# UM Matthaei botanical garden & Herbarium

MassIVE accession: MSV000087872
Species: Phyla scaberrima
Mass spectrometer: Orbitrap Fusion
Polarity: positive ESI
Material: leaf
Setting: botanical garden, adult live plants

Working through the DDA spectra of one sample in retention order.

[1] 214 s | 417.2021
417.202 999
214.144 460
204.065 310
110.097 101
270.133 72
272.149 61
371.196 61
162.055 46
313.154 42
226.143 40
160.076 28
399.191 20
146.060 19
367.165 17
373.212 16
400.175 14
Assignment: Composition C22H29N2O6+; not identified further. Likely class: Corynanthean-type alkaloids. (p = 1.00).
Fragment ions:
  110.097 C7H12N+
  146.060 C9H8NO+
  160.076 C10H10NO+
  162.055 C9H8NO2+
  204.065 C11H10NO3+
  214.144 C11H20NO3+
  226.143 C12H20NO3+
  270.133 C13H20NO5+
  272.149 C13H22NO5+
  313.154 C18H21N2O3+
  371.196 C21H27N2O4+ (loss of CH2O2)
  399.191 C22H27N2O5+ (loss of H2O)
  417.202 C22H29N2O6+ (precursor)

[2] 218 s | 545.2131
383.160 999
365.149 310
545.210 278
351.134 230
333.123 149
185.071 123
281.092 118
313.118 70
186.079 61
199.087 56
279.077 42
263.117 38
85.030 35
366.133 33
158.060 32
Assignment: Likely formula C27H32N2O10 ([M+H]+, ion C27H33N2O10+). (p = 0.95).
Fragment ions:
  185.071 C11H9N2O+
  199.087 C12H11N2O+
  279.077 C16H11N2O3+
  281.092 C16H13N2O3+
  313.118 C17H17N2O4+
  333.123 C20H17N2O3+
  351.134 C20H19N2O4+
  365.149 C21H21N2O4+
  383.160 C21H23N2O5+
  545.210 C27H33N2O10+ (precursor)

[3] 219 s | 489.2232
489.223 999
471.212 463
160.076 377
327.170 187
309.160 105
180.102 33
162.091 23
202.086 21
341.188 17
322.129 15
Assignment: Likely formula C25H32N2O8 ([M+H]+, ion C25H33N2O8+). (p = 0.98).
Fragment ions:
  160.076 C10H10NO+
  162.091 C10H12NO+
  180.102 C10H14NO2+
  202.086 C12H12NO2+
  309.160 C19H21N2O2+
  327.170 C19H23N2O3+
  471.212 C25H31N2O7+ (loss of H2O)
  489.223 C25H33N2O8+ (precursor)
Ranked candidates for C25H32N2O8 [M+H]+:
  CC=C(CO)C1CC(=O)N2CCc3c([nH]c4ccc(OC5OC(CO)C(O)C(O)C5O)cc34)C2C1 0.10
  not listed 0.90

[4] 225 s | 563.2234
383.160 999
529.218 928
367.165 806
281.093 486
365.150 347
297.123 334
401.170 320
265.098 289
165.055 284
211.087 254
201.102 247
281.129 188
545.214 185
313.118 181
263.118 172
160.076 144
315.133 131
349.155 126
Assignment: Likely formula C27H34N2O11 ([M+H]+, ion C27H35N2O11+). (p = 0.96).
Fragment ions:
  160.076 C10H10NO+
  165.055 C9H9O3+
  201.102 C12H13N2O+
  211.087 C13H11N2O+
  263.118 C17H15N2O+
  265.098 C16H13N2O2+
  281.093 C16H13N2O3+
  281.129 C17H17N2O2+
  297.123 C17H17N2O3+
  313.118 C17H17N2O4+
  315.133 C17H19N2O4+
  349.155 C21H21N2O3+
  365.150 C21H21N2O4+
  367.165 C21H23N2O4+
  383.160 C21H23N2O5+
  401.170 C21H25N2O6+
  545.214 C27H33N2O10+ (loss of H2O)

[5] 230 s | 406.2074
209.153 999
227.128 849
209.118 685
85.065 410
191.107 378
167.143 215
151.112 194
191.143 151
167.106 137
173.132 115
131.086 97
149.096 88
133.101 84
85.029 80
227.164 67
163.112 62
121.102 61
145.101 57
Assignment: Likely formula C18H28O9 ([M+NH4]+, ion C18H32NO9+). Likely class: Fatty Acyls. (p = 1.00).
Fragment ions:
  85.029 C4H5O2+
  85.065 C5H9O+
  121.102 C9H13+
  131.086 C10H11+
  133.101 C10H13+
  145.101 C11H13+
  149.096 C10H13O+
  151.112 C10H15O+
  163.112 C11H15O+
  167.106 C10H15O2+
  167.143 C11H19O+
  173.132 C13H17+
  191.107 C12H15O2+
  191.143 C13H19O+
  209.118 C12H17O3+
  209.153 C13H21O2+
  227.128 C12H19O4+
  227.164 C13H23O3+

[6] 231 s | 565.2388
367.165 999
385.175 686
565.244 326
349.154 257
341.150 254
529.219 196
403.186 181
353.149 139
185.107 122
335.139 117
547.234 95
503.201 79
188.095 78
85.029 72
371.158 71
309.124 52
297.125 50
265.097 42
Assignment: Likely formula C27H36N2O11 ([M+H]+, ion C27H37N2O11+). (p = 0.98).
Fragment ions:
  85.029 C4H5O2+
  185.107 C12H13N2+
  265.097 C16H13N2O2+
  297.125 C17H17N2O3+
  309.124 C18H17N2O3+
  341.150 C19H21N2O4+
  353.149 C20H21N2O4+
  367.165 C21H23N2O4+
  385.175 C21H25N2O5+
  403.186 C21H27N2O6+
  529.219 C27H33N2O9+ (loss of 2 H2O)
  565.244 C27H37N2O11+ (precursor)

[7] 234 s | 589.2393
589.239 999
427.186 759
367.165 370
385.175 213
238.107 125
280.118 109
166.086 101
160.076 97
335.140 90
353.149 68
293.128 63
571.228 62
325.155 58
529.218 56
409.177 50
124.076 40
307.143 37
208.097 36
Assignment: Likely formula C29H36N2O11 ([M+H]+, ion C29H37N2O11+). (p = 0.99).
Fragment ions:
  124.076 C7H10NO+
  160.076 C10H10NO+
  166.086 C9H12NO2+
  208.097 C11H14NO3+
  238.107 C12H16NO4+
  280.118 C14H18NO5+
  293.128 C18H17N2O2+
  325.155 C19H21N2O3+
  335.140 C20H19N2O3+
  353.149 C20H21N2O4+
  367.165 C21H23N2O4+
  385.175 C21H25N2O5+
  427.186 C23H27N2O6+
  529.218 C27H33N2O9+ (loss of C2H4O2)
  571.228 C29H35N2O10+ (loss of H2O)
  589.239 C29H37N2O11+ (precursor)

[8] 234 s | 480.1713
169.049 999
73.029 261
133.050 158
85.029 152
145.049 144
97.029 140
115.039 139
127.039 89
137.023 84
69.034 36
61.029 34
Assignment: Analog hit: Gaultherin | COC(=O)c1ccccc1OC1OC(COC2OCC(O)C(O)C2O)C(O)C(O)C1O | [M+NH4]+ | delta +15.9949 | +O. That gives C19H26O13 ([M+NH4]+). Probably an extra oxygen (hydroxylated or oxidized form); the site is not known. The link is tentative.
Fragment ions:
  61.029 C2H5O2+
  69.034 C4H5O+
  73.029 C3H5O2+
  85.029 C4H5O2+
  97.029 C5H5O2+
  115.039 C5H7O3+
  127.039 C6H7O3+
  133.050 C5H9O4+
  137.023 C7H5O3+
  145.049 C6H9O4+
  169.049 C8H9O4+

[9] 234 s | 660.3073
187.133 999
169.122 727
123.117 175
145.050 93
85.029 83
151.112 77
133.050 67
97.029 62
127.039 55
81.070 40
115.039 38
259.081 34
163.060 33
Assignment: Likely formula C27H46O17 ([M+NH4]+, ion C27H50NO17+). (p = 0.99).
Fragment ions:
  81.070 C6H9+
  85.029 C4H5O2+
  97.029 C5H5O2+
  123.117 C9H15+
  127.039 C6H7O3+
  133.050 C5H9O4+
  145.050 C6H9O4+
  151.112 C10H15O+
  169.122 C10H17O2+
  187.133 C10H19O3+

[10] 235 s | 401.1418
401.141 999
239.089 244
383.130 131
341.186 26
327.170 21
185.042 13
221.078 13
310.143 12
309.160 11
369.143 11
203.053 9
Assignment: Likely formula C16H26O10 ([M+Na]+, ion C16H26NaO10+). (p = 0.98).
Fragment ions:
  185.042 C6H10NaO5+
  221.078 C10H14NaO4+
  239.089 C10H16NaO5+
  401.141 C16H26NaO10+ (precursor)

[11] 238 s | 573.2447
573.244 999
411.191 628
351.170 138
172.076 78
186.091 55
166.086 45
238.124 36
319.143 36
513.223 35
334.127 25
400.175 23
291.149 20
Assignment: Likely formula C29H36N2O10 ([M+H]+, ion C29H37N2O10+). (p = 0.96).
Fragment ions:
  166.086 C9H12NO2+
  172.076 C11H10NO+
  186.091 C12H12NO+
  319.143 C20H19N2O2+
  351.170 C21H23N2O3+
  411.191 C23H27N2O5+
  513.223 C27H33N2O8+ (loss of C2H4O2)
  573.244 C29H37N2O10+ (precursor)

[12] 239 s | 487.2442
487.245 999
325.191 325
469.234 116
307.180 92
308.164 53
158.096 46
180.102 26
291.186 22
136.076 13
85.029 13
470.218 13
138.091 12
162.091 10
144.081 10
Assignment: Likely formula C26H34N2O7 ([M+H]+, ion C26H35N2O7+). (p = 0.92).
Fragment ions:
  85.029 C4H5O2+
  136.076 C8H10NO+
  158.096 C11H12N+
  180.102 C10H14NO2+
  291.186 C20H23N2+
  307.180 C20H23N2O+
  308.164 C20H22NO2+
  325.191 C20H25N2O2+
  469.234 C26H33N2O6+ (loss of H2O)
  487.245 C26H35N2O7+ (precursor)

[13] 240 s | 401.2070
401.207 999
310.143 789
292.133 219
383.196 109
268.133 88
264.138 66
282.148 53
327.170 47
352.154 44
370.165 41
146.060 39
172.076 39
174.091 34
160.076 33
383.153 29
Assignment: Composition C22H29N2O5+; not identified further. (p = 0.99).
Fragment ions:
  146.060 C9H8NO+
  160.076 C10H10NO+
  172.076 C11H10NO+
  174.091 C11H12NO+
  264.138 C18H18NO+
  268.133 C17H18NO2+
  282.148 C18H20NO2+
  292.133 C19H18NO2+
  310.143 C19H20NO3+ (loss of C3H9NO2)
  327.170 C19H23N2O3+ (loss of C3H6O2)
  352.154 C21H22NO4+ (loss of CH7NO)
  370.165 C21H24NO5+ (loss of CH5N)
  383.196 C22H27N2O4+ (loss of H2O)
  401.207 C22H29N2O5+ (precursor)

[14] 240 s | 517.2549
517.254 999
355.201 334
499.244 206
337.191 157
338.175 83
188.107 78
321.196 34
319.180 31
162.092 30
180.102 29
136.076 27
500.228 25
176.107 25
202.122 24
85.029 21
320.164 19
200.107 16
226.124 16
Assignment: Composition C27H37N2O8+; not identified further. (p = 0.99).
Fragment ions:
  85.029 C4H5O2+
  136.076 C8H10NO+
  162.092 C10H12NO+
  176.107 C11H14NO+
  180.102 C10H14NO2+
  188.107 C12H14NO+
  200.107 C13H14NO+
  202.122 C13H16NO+
  226.124 C15H16NO+
  319.180 C21H23N2O+
  320.164 C21H22NO2+
  321.196 C21H25N2O+
  337.191 C21H25N2O2+
  338.175 C21H24NO3+
  355.201 C21H27N2O3+
  499.244 C27H35N2O7+ (loss of H2O)
  500.228 C27H34NO8+ (loss of NH3)
  517.254 C27H37N2O8+ (precursor)

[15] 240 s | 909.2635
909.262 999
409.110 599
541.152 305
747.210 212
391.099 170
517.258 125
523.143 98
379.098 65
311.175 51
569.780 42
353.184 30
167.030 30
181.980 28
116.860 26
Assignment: Likely formula C39H50O23 ([M+Na]+, ion C39H50NaO23+). Likely class: Organooxygen compounds. (p = 0.98).
Fragment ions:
  391.099 C17H20NaO9+
  409.110 C17H22NaO10+
  517.258 C32H37O6+
  523.143 C22H28NaO13+
  541.152 C22H30NaO14+
  747.210 C33H40NaO18+
  909.262 C39H50NaO23+ (precursor)
Ranked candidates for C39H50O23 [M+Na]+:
  COc1cc(C=CC(=O)OCC2OC(OC3(CO)OC(CO)C(O)C3OC(=O)C=Cc3cc(OC)c(O)c(OC)c3)C(O)C(O)C2O)ccc1OC1OC(CO)C(O)C(O)C1O (in silico) 0.08
  COc1cc(C=CC(=O)OCC2OC(OC3(CO)OC(CO)C(O)C3OC(=O)C=Cc3cc(OC)c(O)c(OC)c3)C(O)C(OC3OC(CO)C(O)C(O)C3O)C2O)ccc1O 0.05
  not listed 0.87

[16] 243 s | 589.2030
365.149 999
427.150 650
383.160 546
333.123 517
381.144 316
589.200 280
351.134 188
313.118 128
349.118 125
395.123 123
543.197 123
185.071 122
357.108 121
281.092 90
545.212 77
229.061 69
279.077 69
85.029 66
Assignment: Likely formula C28H32N2O12 ([M+H]+, ion C28H33N2O12+). (p = 0.91).
Fragment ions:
  85.029 C4H5O2+
  185.071 C11H9N2O+
  229.061 C12H9N2O3+
  279.077 C16H11N2O3+
  281.092 C16H13N2O3+
  313.118 C17H17N2O4+
  333.123 C20H17N2O3+
  349.118 C20H17N2O4+
  351.134 C20H19N2O4+
  357.108 C18H17N2O6+
  365.149 C21H21N2O4+
  381.144 C21H21N2O5+
  383.160 C21H23N2O5+
  395.123 C21H19N2O6+
  427.150 C22H23N2O7+
  543.197 C27H31N2O10+ (loss of CH2O2)
  545.212 C27H33N2O10+ (loss of CO2)
  589.200 C28H33N2O12+ (precursor)

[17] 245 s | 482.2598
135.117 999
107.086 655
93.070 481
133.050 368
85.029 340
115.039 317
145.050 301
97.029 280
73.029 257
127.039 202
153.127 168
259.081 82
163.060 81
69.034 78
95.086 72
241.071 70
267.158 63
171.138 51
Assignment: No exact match. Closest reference: [(1S,5R)-6,6-Dimethylbicyclo[3.1.1]hept-2-en-2-yl]methyl 6-O-alpha-L-arabinopyranosyl-beta-D-glucopyranoside, CC1(C)C2CC=C(COC3OC(COC4OCC(O)C(O)C4O)C(O)C(O)C3O)C1C2 ([M+NH4]+ 464.2490), shifted by +18.0106 (+H2O). That gives C21H40NO11+. Treat the relationship as a lead only.
Fragment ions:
  69.034 C4H5O+
  73.029 C3H5O2+
  85.029 C4H5O2+
  93.070 C7H9+
  97.029 C5H5O2+
  107.086 C8H11+
  115.039 C5H7O3+
  127.039 C6H7O3+
  133.050 C5H9O4+
  135.117 C10H15+
  145.050 C6H9O4+
  153.127 C10H17O+
  163.060 C6H11O5+
  171.138 C10H19O2+
  241.071 C11H13O6+
  259.081 C11H15O7+

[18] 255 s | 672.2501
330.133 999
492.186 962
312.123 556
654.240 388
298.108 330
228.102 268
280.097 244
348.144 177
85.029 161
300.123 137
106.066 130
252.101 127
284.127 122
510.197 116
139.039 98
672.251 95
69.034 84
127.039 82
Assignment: Composition C30H42NO16+; not identified further. (p = 0.99).
Fragment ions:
  69.034 C4H5O+
  85.029 C4H5O2+
  106.066 C7H8N+
  127.039 C6H7O3+
  139.039 C7H7O3+
  228.102 C14H14NO2+
  280.097 C17H14NO3+
  298.108 C17H16NO4+
  300.123 C17H18NO4+
  312.123 C18H18NO4+
  330.133 C18H20NO5+
  348.144 C18H22NO6+
  492.186 C24H30NO10+
  510.197 C24H32NO11+
  654.240 C30H40NO15+ (loss of H2O)
  672.251 C30H42NO16+ (precursor)

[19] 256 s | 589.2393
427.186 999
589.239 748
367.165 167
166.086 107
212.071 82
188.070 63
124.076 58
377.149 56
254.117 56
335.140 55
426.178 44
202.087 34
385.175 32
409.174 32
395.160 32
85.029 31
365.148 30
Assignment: Likely formula C29H36N2O11 ([M+H]+, ion C29H37N2O11+). (p = 0.98).
Fragment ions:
  124.076 C7H10NO+
  166.086 C9H12NO2+
  188.070 C11H10NO2+
  212.071 C13H10NO2+
  254.117 C16H16NO2+
  335.140 C20H19N2O3+
  367.165 C21H23N2O4+
  377.149 C22H21N2O4+
  427.186 C23H27N2O6+
  589.239 C29H37N2O11+ (precursor)

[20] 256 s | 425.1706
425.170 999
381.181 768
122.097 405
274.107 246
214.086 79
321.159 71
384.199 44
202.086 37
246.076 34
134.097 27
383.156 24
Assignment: Best ion formula, uncertain: C23H25N2O6+. (p = 0.79).
Fragment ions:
  122.097 C8H12N+
  202.086 C12H12NO2+
  214.086 C13H12NO2+
  246.076 C13H12NO4+
  274.107 C15H16NO4+
  321.159 C20H21N2O2+
  381.181 C22H25N2O4+ (loss of CO2)
  425.170 C23H25N2O6+ (precursor)

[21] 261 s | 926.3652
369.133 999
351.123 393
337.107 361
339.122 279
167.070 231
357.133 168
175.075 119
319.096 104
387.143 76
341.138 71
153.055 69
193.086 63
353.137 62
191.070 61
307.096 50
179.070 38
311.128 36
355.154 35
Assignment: Likely formula C43H56O21 ([M+NH4]+, ion C43H60NO21+). (p = 0.93).
Fragment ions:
  153.055 C8H9O3+
  167.070 C9H11O3+
  175.075 C11H11O2+
  191.070 C11H11O3+
  193.086 C11H13O3+
  307.096 C19H15O4+
  319.096 C20H15O4+
  337.107 C20H17O5+
  339.122 C20H19O5+
  341.138 C20H21O5+
  351.123 C21H19O5+
  357.133 C20H21O6+
  369.133 C21H21O6+
  387.143 C21H23O7+

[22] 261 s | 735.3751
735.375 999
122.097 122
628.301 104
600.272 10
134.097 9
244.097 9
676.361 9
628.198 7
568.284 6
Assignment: Composition C43H51N4O7+; not identified further. (p = 0.94).
Fragment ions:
  122.097 C8H12N+
  134.097 C9H12N+
  244.097 C14H14NO3+
  600.272 C34H38N3O7+
  628.301 C36H42N3O7+
  735.375 C43H51N4O7+ (precursor)

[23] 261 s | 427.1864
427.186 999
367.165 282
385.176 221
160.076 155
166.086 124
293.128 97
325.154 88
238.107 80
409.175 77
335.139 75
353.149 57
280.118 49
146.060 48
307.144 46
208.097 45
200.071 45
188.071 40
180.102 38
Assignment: Likely formula C23H26N2O6 ([M+H]+, ion C23H27N2O6+). (p = 0.98).
Fragment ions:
  146.060 C9H8NO+
  160.076 C10H10NO+
  166.086 C9H12NO2+
  180.102 C10H14NO2+
  188.071 C11H10NO2+
  200.071 C12H10NO2+
  208.097 C11H14NO3+
  238.107 C12H16NO4+
  280.118 C14H18NO5+
  293.128 C18H17N2O2+
  307.144 C19H19N2O2+
  325.154 C19H21N2O3+
  335.139 C20H19N2O3+ (loss of C3H8O3)
  353.149 C20H21N2O4+ (loss of C3H6O2)
  367.165 C21H23N2O4+ (loss of C2H4O2)
  385.176 C21H25N2O5+ (loss of C2H2O)
  409.175 C23H25N2O5+ (loss of H2O)
  427.186 C23H27N2O6+ (precursor)

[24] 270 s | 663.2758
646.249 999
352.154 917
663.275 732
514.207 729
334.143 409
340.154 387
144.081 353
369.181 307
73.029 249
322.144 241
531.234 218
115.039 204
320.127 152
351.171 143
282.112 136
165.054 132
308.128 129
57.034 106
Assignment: Likely formula C32H42N2O13 ([M+H]+, ion C32H43N2O13+). (p = 0.98).
Fragment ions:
  57.034 C3H5O+
  73.029 C3H5O2+
  115.039 C5H7O3+
  144.081 C10H10N+
  165.054 C9H9O3+
  282.112 C17H16NO3+
  308.128 C19H18NO3+
  320.127 C20H18NO3+
  322.144 C20H20NO3+
  334.143 C21H20NO3+
  340.154 C20H22NO4+
  351.171 C21H23N2O3+
  352.154 C21H22NO4+
  369.181 C21H25N2O4+
  514.207 C27H32NO9+
  531.234 C27H35N2O9+
  646.249 C32H40NO13+ (loss of NH3)
  663.275 C32H43N2O13+ (precursor)

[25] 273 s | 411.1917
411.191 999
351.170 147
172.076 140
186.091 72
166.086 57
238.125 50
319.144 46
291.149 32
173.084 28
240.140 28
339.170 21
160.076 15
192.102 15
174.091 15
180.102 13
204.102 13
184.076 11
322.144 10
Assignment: Likely formula C23H26N2O5 ([M+H]+, ion C23H27N2O5+). (p = 0.94).
Fragment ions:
  160.076 C10H10NO+
  166.086 C9H12NO2+
  172.076 C11H10NO+
  173.084 C11H11NO+•
  174.091 C11H12NO+
  180.102 C10H14NO2+
  184.076 C12H10NO+
  186.091 C12H12NO+
  192.102 C11H14NO2+
  204.102 C12H14NO2+
  291.149 C19H19N2O+
  319.144 C20H19N2O2+ (loss of C3H8O3)
  322.144 C20H20NO3+ (loss of C3H7NO2)
  339.170 C20H23N2O3+ (loss of C3H4O2)
  351.170 C21H23N2O3+ (loss of C2H4O2)
  411.191 C23H27N2O5+ (precursor)

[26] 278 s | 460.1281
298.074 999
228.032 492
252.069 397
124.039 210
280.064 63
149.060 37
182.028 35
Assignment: Likely formula C19H25NO10S ([M+H]+, ion C19H26NO10S+). Likely class: Carboxylic acids and derivatives. (p = 0.99).
Fragment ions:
  124.039 C6H6NO2+
  228.032 C9H10NO4S+
  252.069 C12H14NO3S+
  280.064 C13H14NO4S+
  298.074 C13H16NO5S+
Ranked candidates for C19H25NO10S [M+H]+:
  C=CC1C(OC2OC(CO)C(O)C(O)C2O)OC=C2C(=O)N3C(CC21)SCC3C(=O)O (in silico) 0.22
  not listed 0.78

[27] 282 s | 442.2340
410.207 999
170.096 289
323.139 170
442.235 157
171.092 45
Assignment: Likely formula C24H31N3O5 ([M+H]+, ion C24H32N3O5+). (p = 0.72).
Fragment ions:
  170.096 C12H12N+
  171.092 C11H11N2+
  323.139 C19H19N2O3+
  410.207 C23H28N3O4+ (loss of CH4O)
  442.235 C24H32N3O5+ (precursor)

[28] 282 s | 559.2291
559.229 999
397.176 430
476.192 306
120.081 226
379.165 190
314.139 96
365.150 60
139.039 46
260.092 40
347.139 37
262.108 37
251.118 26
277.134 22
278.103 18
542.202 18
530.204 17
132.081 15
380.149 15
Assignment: Likely formula C28H34N2O10 ([M+H]+, ion C28H35N2O10+). (p = 0.94).
Fragment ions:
  120.081 C8H10N+
  139.039 C7H7O3+
  251.118 C16H15N2O+
  260.092 C14H14NO4+
  262.108 C14H16NO4+
  277.134 C18H17N2O+
  278.103 C14H16NO5+
  314.139 C18H20NO4+
  347.139 C21H19N2O3+
  365.150 C21H21N2O4+
  379.165 C22H23N2O4+
  397.176 C22H25N2O5+
  476.192 C24H30NO9+ (loss of C4H5NO)
  542.202 C28H32NO10+ (loss of NH3)
  559.229 C28H35N2O10+ (precursor)

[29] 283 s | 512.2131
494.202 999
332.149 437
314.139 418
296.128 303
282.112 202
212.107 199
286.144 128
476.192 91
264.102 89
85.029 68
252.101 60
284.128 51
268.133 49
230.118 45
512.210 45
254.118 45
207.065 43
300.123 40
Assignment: Likely formula C24H33NO11 ([M+H]+, ion C24H34NO11+). (p = 0.98).
Fragment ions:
  85.029 C4H5O2+
  207.065 C11H11O4+
  212.107 C14H14NO+
  230.118 C14H16NO2+
  252.101 C16H14NO2+
  254.118 C16H16NO2+
  264.102 C17H14NO2+
  268.133 C17H18NO2+
  284.128 C17H18NO3+
  286.144 C17H20NO3+
  300.123 C17H18NO4+
  314.139 C18H20NO4+
  332.149 C18H22NO5+
  476.192 C24H30NO9+ (loss of 2 H2O)
  494.202 C24H32NO10+ (loss of H2O)
  512.210 C24H34NO11+ (precursor)
